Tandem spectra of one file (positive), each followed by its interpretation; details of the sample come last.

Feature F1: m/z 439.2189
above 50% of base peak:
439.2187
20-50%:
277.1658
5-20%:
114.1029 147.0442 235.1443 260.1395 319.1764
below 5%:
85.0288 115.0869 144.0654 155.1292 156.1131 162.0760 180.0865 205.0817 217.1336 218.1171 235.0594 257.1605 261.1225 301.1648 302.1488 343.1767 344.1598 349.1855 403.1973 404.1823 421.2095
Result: C20H31N4O7+; most likely C20H30N4O7 as [M+H]+. No structure assigned. Likely class: Cinnamic acids and derivatives. RT 2.0 min.
Ranked candidates for C20H30N4O7 [M+H]+: 15% N=C(NCCCCNC(=O)C=Cc1ccc(O)cc1)NC1OC(CO)C(O)C(O)C1O (in silico); 85% none of these
Peak formulas, by exact mass: 114.1029 C5H12N3+; 115.0869 C5H11N2O+; 144.0654 C6H10NO3+; 147.0442 C9H7O2+; 155.1292 C7H15N4+; 156.1131 C7H14N3O+; 162.0760 C6H12NO4+; 180.0865 C6H14NO5+; 205.0817 C7H13N2O5+; 217.1336 C13H17N2O+; 235.1443 C13H19N2O2+; 260.1395 C14H18N3O2+ loss of C6H13NO5; 301.1648 C15H25O6+ loss of C5H6N4O; 302.1488 C13H22N2O6+•; 344.1598 C18H22N3O4+ loss of C2H9NO3; 403.1973 C20H27N4O5+ loss of 2 H2O; 421.2095 C20H29N4O6+ loss of H2O; 439.2187 C20H31N4O7+ precursor

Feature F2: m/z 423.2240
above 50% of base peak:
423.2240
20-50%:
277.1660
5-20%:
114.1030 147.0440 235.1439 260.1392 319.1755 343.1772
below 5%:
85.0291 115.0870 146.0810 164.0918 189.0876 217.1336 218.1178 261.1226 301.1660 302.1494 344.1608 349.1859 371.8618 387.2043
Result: C20H31N4O6+; most likely C20H30N4O6 as [M+H]+. No structure assigned. Likely class: Cinnamic acids and derivatives. RT 2.0 min.
Peak formulas, by exact mass: 85.0291 C4H5O2+; 114.1030 C5H12N3+; 115.0870 C5H11N2O+; 146.0810 C6H12NO3+; 147.0440 C9H7O2+; 164.0918 C6H14NO4+; 217.1336 C13H17N2O+; 218.1178 C13H16NO2+; 235.1439 C13H19N2O2+ loss of C7H12N2O4; 260.1392 C14H18N3O2+ loss of C6H13NO4; 277.1660 C14H21N4O2+ loss of C6H10O4; 302.1494 C16H20N3O3+ loss of C4H11NO3; 319.1755 C16H23N4O3+ loss of C4H8O3; 343.1772 C18H23N4O3+ loss of C2H8O3; 344.1608 C18H22N3O4+ loss of C2H9NO2; 387.2043 C20H27N4O4+ loss of 2 H2O; 423.2240 C20H31N4O6+ precursor

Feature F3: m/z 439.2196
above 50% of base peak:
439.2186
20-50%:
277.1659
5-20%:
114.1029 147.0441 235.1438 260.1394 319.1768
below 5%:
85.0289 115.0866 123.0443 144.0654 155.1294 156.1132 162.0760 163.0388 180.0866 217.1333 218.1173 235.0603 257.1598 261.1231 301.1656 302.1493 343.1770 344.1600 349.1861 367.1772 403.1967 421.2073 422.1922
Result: C20H31N4O7+; most likely C20H30N4O7 as [M+H]+. No structure assigned. Likely class: Cinnamic acids and derivatives. RT 2.0 min.
Ranked candidates for C20H30N4O7 [M+H]+: 15% N=C(NCCCCNC(=O)C=Cc1ccc(O)cc1)NC1OC(CO)C(O)C(O)C1O (in silico); 85% none of these
Peak formulas, by exact mass: 114.1029 C5H12N3+; 115.0866 C5H11N2O+; 144.0654 C6H10NO3+; 147.0441 C9H7O2+; 155.1294 C7H15N4+; 162.0760 C6H12NO4+; 180.0866 C6H14NO5+; 217.1333 C13H17N2O+; 218.1173 C13H16NO2+; 235.1438 C13H19N2O2+; 260.1394 C14H18N3O2+ loss of C6H13NO5; 261.1231 C14H17N2O3+ loss of C6H14N2O4; 277.1659 C14H21N4O2+ loss of C6H10O5; 302.1493 C16H20N3O3+ loss of C4H11NO4; 344.1600 C18H22N3O4+ loss of C2H9NO3; 349.1861 C17H25N4O4+ loss of C3H6O3; 403.1967 C20H27N4O5+ loss of 2 H2O; 421.2073 C20H29N4O6+ loss of H2O; 422.1922 C20H28N3O7+ loss of NH3; 439.2186 C20H31N4O7+ precursor

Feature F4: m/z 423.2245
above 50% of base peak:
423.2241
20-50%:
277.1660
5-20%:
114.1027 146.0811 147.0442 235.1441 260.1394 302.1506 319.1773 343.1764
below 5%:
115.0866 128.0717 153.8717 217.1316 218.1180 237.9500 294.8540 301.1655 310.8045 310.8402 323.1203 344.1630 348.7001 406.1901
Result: C20H31N4O6+; most likely C20H30N4O6 as [M+H]+. No structure assigned. Likely class: Cinnamic acids and derivatives. RT 2.0 min.
Peak formulas, by exact mass: 114.1027 C5H12N3+; 115.0866 C5H11N2O+; 146.0811 C6H12NO3+; 147.0442 C9H7O2+; 218.1180 C13H16NO2+; 235.1441 C13H19N2O2+ loss of C7H12N2O4; 260.1394 C14H18N3O2+ loss of C6H13NO4; 277.1660 C14H21N4O2+ loss of C6H10O4; 302.1506 C16H20N3O3+ loss of C4H11NO3; 319.1773 C16H23N4O3+ loss of C4H8O3; 343.1764 C18H23N4O3+ loss of C2H8O3; 423.2241 C20H31N4O6+ precursor

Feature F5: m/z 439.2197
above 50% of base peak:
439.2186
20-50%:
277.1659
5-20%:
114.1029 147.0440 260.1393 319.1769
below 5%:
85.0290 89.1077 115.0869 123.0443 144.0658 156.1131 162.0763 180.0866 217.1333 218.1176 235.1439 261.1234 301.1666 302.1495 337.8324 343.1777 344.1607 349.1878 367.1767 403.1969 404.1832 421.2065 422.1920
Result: C20H31N4O7+; most likely C20H30N4O7 as [M+H]+. No structure assigned. Likely class: Cinnamic acids and derivatives. RT 2.0 min.
Ranked candidates for C20H30N4O7 [M+H]+: 15% N=C(NCCCCNC(=O)C=Cc1ccc(O)cc1)NC1OC(CO)C(O)C(O)C1O (in silico); 85% none of these
Peak formulas, by exact mass: 85.0290 C4H5O2+; 114.1029 C5H12N3+; 115.0869 C5H11N2O+; 144.0658 C6H10NO3+; 147.0440 C9H7O2+; 156.1131 C7H14N3O+; 162.0763 C6H12NO4+; 180.0866 C6H14NO5+; 217.1333 C13H17N2O+; 218.1176 C13H16NO2+; 235.1439 C13H19N2O2+; 260.1393 C14H18N3O2+ loss of C6H13NO5; 261.1234 C14H17N2O3+ loss of C6H14N2O4; 302.1495 C16H20N3O3+ loss of C4H11NO4; 344.1607 C18H22N3O4+ loss of C2H9NO3; 403.1969 C20H27N4O5+ loss of 2 H2O; 422.1920 C20H28N3O7+ loss of NH3; 439.2186 C20H31N4O7+ precursor

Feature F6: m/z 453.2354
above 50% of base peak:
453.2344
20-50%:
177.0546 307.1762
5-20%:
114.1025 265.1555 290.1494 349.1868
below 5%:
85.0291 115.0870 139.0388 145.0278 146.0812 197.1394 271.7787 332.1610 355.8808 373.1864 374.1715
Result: C21H33N4O7+; most likely C21H32N4O7 as [M+H]+. No structure assigned. Likely class: Cinnamic acids and derivatives. RT 2.0 min.
Ranked candidates for C21H32N4O7 [M+H]+: 15% COc1cc(C=CC(=O)NCCCCNC(=N)N)ccc1OC1OC(C)C(O)C(O)C1O (in silico); 85% none of these
Peak formulas, by exact mass: 85.0291 C4H5O2+; 114.1025 C5H12N3+; 115.0870 C5H11N2O+; 139.0388 C7H7O3+; 146.0812 C6H12NO3+; 177.0546 C10H9O3+; 197.1394 C9H17N4O+; 265.1555 C14H21N2O3+ loss of C7H12N2O4; 290.1494 C15H20N3O3+ loss of C6H13NO4; 332.1610 C17H22N3O4+ loss of C4H11NO3; 349.1868 C17H25N4O4+ loss of C4H8O3; 373.1864 C19H25N4O4+ loss of C2H8O3; 374.1715 C19H24N3O5+ loss of C2H9NO2; 453.2344 C21H33N4O7+ precursor

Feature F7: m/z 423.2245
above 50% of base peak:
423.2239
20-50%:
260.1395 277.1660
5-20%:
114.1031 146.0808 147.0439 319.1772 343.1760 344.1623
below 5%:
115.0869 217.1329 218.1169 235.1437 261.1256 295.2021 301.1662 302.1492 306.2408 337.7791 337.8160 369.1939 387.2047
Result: C20H31N4O6+; most likely C20H30N4O6 as [M+H]+. No structure assigned. Likely class: Cinnamic acids and derivatives. RT 2.0 min.
Peak formulas, by exact mass: 114.1031 C5H12N3+; 115.0869 C5H11N2O+; 146.0808 C6H12NO3+; 147.0439 C9H7O2+; 217.1329 C13H17N2O+; 235.1437 C13H19N2O2+ loss of C7H12N2O4; 260.1395 C14H18N3O2+ loss of C6H13NO4; 277.1660 C14H21N4O2+ loss of C6H10O4; 295.2021 C16H27N2O3+ loss of C4H4N2O3; 302.1492 C16H20N3O3+ loss of C4H11NO3; 319.1772 C16H23N4O3+ loss of C4H8O3; 343.1760 C18H23N4O3+ loss of C2H8O3; 344.1623 C18H22N3O4+ loss of C2H9NO2; 369.1939 C20H25N4O3+ loss of 3 H2O; 387.2047 C20H27N4O4+ loss of 2 H2O; 423.2239 C20H31N4O6+ precursor

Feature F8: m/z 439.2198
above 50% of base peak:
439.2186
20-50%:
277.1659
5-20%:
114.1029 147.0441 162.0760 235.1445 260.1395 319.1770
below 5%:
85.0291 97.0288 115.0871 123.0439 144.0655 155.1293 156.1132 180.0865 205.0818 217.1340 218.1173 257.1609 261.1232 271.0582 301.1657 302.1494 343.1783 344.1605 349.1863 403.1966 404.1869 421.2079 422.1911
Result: C20H31N4O7+; most likely C20H30N4O7 as [M+H]+. No structure assigned. Likely class: Cinnamic acids and derivatives. RT 2.0 min.
Ranked candidates for C20H30N4O7 [M+H]+: 15% N=C(NCCCCNC(=O)C=Cc1ccc(O)cc1)NC1OC(CO)C(O)C(O)C1O (in silico); 85% none of these
Peak formulas, by exact mass: 85.0291 C4H5O2+; 114.1029 C5H12N3+; 115.0871 C5H11N2O+; 123.0439 C7H7O2+; 144.0655 C6H10NO3+; 147.0441 C9H7O2+; 156.1132 C7H14N3O+; 162.0760 C6H12NO4+; 180.0865 C6H14NO5+; 217.1340 C13H17N2O+; 218.1173 C13H16NO2+; 235.1445 C13H19N2O2+; 257.1609 C11H21N4O3+ loss of C9H10O4; 260.1395 C14H18N3O2+ loss of C6H13NO5; 261.1232 C14H17N2O3+ loss of C6H14N2O4; 302.1494 C16H20N3O3+ loss of C4H11NO4; 343.1783 C18H23N4O3+ loss of C2H8O4; 344.1605 C18H22N3O4+ loss of C2H9NO3; 349.1863 C17H25N4O4+ loss of C3H6O3; 403.1966 C20H27N4O5+ loss of 2 H2O; 421.2079 C20H29N4O6+ loss of H2O; 439.2186 C20H31N4O7+ precursor

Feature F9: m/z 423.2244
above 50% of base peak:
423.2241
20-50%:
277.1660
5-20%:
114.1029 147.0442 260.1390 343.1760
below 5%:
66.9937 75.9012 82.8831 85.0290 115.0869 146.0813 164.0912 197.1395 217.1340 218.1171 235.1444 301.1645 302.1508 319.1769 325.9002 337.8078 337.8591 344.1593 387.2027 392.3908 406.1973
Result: C20H31N4O6+; most likely C20H30N4O6 as [M+H]+. No structure assigned. Likely class: Cinnamic acids and derivatives. RT 2.0 min.
Peak formulas, by exact mass: 85.0290 C4H5O2+; 114.1029 C5H12N3+; 115.0869 C5H11N2O+; 146.0813 C6H12NO3+; 147.0442 C9H7O2+; 197.1395 C9H17N4O+; 217.1340 C13H17N2O+; 218.1171 C13H16NO2+; 235.1444 C13H19N2O2+ loss of C7H12N2O4; 260.1390 C14H18N3O2+ loss of C6H13NO4; 277.1660 C14H21N4O2+ loss of C6H10O4; 301.1645 C15H25O6+ loss of C5H6N4; 302.1508 C16H20N3O3+ loss of C4H11NO3; 319.1769 C16H23N4O3+ loss of C4H8O3; 343.1760 C18H23N4O3+ loss of C2H8O3; 387.2027 C20H27N4O4+ loss of 2 H2O; 406.1973 C20H28N3O6+ loss of NH3; 423.2241 C20H31N4O6+ precursor

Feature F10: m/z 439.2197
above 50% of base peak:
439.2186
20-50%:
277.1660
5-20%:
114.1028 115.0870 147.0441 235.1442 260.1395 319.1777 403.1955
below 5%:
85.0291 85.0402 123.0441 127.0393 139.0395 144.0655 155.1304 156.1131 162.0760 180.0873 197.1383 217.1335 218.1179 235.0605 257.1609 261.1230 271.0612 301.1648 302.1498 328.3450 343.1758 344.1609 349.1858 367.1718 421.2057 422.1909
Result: C20H31N4O7+; most likely C20H30N4O7 as [M+H]+. No structure assigned. Likely class: Cinnamic acids and derivatives. RT 2.0 min.
Ranked candidates for C20H30N4O7 [M+H]+: 15% N=C(NCCCCNC(=O)C=Cc1ccc(O)cc1)NC1OC(CO)C(O)C(O)C1O (in silico); 85% none of these
Peak formulas, by exact mass: 85.0291 C4H5O2+; 114.1028 C5H12N3+; 115.0870 C5H11N2O+; 144.0655 C6H10NO3+; 147.0441 C9H7O2+; 156.1131 C7H14N3O+; 162.0760 C6H12NO4+; 180.0873 C6H14NO5+; 217.1335 C13H17N2O+; 218.1179 C13H16NO2+; 235.0605 C12H11O5+; 235.1442 C13H19N2O2+; 257.1609 C11H21N4O3+ loss of C9H10O4; 260.1395 C14H18N3O2+ loss of C6H13NO5; 261.1230 C14H17N2O3+ loss of C6H14N2O4; 277.1660 C14H21N4O2+ loss of C6H10O5; 301.1648 C15H25O6+ loss of C5H6N4O; 302.1498 C16H20N3O3+ loss of C4H11NO4; 319.1777 C16H23N4O3+ loss of C4H8O4; 344.1609 C18H22N3O4+ loss of C2H9NO3; 422.1909 C20H28N3O7+ loss of NH3; 439.2186 C20H31N4O7+ precursor

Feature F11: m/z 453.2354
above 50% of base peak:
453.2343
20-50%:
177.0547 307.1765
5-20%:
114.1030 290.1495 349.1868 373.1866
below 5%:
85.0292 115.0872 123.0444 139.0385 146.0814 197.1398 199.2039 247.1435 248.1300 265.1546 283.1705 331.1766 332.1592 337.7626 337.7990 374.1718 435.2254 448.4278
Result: C21H33N4O7+; most likely C21H32N4O7 as [M+H]+. No structure assigned. Likely class: Cinnamic acids and derivatives. RT 2.0 min.
Ranked candidates for C21H32N4O7 [M+H]+: 15% COc1cc(C=CC(=O)NCCCCNC(=N)N)ccc1OC1OC(C)C(O)C(O)C1O (in silico); 85% none of these
Peak formulas, by exact mass: 85.0292 C4H5O2+; 114.1030 C5H12N3+; 115.0872 C5H11N2O+; 123.0444 C7H7O2+; 146.0814 C6H12NO3+; 177.0547 C10H9O3+; 197.1398 C9H17N4O+; 248.1300 C14H18NO3+; 265.1546 C14H21N2O3+ loss of C7H12N2O4; 290.1495 C15H20N3O3+ loss of C6H13NO4; 349.1868 C17H25N4O4+ loss of C4H8O3; 373.1866 C19H25N4O4+ loss of C2H8O3; 374.1718 C19H24N3O5+ loss of C2H9NO2; 435.2254 C21H31N4O6+ loss of H2O; 453.2343 C21H33N4O7+ precursor

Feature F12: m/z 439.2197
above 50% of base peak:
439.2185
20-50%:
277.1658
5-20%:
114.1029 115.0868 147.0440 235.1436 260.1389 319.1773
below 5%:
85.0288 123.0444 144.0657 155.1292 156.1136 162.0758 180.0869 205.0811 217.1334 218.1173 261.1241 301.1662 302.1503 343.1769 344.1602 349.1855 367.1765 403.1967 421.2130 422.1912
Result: C20H31N4O7+; most likely C20H30N4O7 as [M+H]+. No structure assigned. Likely class: Cinnamic acids and derivatives. RT 2.0 min.
Ranked candidates for C20H30N4O7 [M+H]+: 15% N=C(NCCCCNC(=O)C=Cc1ccc(O)cc1)NC1OC(CO)C(O)C(O)C1O (in silico); 85% none of these
Peak formulas, by exact mass: 85.0288 C4H5O2+; 114.1029 C5H12N3+; 115.0868 C5H11N2O+; 123.0444 C7H7O2+; 144.0657 C6H10NO3+; 147.0440 C9H7O2+; 162.0758 C6H12NO4+; 180.0869 C6H14NO5+; 217.1334 C13H17N2O+; 218.1173 C13H16NO2+; 235.1436 C13H19N2O2+; 260.1389 C14H18N3O2+ loss of C6H13NO5; 261.1241 C14H17N2O3+ loss of C6H14N2O4; 302.1503 C16H20N3O3+ loss of C4H11NO4; 344.1602 C18H22N3O4+ loss of C2H9NO3; 403.1967 C20H27N4O5+ loss of 2 H2O; 439.2185 C20H31N4O7+ precursor

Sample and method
Organism or sample type: Albizia julibrissin
Mass spectrometer: Orbitrap Fusion
Study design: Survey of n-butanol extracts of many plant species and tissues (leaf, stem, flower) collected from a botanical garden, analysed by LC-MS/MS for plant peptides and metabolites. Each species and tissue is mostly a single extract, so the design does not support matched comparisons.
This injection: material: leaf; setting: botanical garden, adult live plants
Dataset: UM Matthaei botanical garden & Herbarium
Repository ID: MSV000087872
